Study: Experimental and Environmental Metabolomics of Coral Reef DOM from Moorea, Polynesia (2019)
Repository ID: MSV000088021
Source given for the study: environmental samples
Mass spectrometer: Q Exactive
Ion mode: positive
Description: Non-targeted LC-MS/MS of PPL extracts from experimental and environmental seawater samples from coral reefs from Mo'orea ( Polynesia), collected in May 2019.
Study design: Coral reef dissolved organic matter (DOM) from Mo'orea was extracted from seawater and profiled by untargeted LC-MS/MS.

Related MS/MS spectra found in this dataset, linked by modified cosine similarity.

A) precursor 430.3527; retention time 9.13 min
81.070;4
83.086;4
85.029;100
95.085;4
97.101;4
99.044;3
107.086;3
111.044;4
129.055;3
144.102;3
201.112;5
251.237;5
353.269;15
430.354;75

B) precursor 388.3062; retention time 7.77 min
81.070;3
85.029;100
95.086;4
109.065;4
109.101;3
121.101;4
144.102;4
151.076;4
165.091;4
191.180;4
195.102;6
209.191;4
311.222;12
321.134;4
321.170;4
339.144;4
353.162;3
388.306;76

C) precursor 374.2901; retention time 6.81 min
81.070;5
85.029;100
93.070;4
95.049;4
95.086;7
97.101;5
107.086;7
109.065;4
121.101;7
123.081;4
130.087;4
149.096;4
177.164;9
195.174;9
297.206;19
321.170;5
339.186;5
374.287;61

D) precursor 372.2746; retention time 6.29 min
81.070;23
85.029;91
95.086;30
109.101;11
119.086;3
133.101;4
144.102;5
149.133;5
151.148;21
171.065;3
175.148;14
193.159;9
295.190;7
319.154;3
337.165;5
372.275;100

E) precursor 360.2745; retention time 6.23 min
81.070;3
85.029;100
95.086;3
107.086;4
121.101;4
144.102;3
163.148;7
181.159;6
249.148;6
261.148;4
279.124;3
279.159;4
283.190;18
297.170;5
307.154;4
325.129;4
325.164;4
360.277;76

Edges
C to B: +14.016, +CH2
E to B: +28.032, +C2H4
C to A: +56.063, +C4H8
E to D: +12.000, +C

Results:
B: CAR 14:0;O, C21H41NO5, [M+H]+; acylcarnitine by its class-specific fragments. The places of the oxygens and of any double bond are not determined.
C: Fragments: 297.206 C17H29O4+, 177.164 C13H21+, 85.029 C4H5O2+. Lipid: CAR 13:0;O (C20H39NO5, [M+H]+). Only the carbons, unsaturation and extra oxygens of the chain are known.
E: [M+H]+ of CAR 12:0;O, C19H37NO5 (rule-based lipid annotation).
A: CAR 17:0;O, C24H47NO5, [M+H]+; acylcarnitine by its class-specific fragments.
D: CAR 13:1;O, C20H37NO5, [M+H]+; acylcarnitine by its class-specific fragments. Only the carbons, unsaturation and extra oxygens of the chain are known.
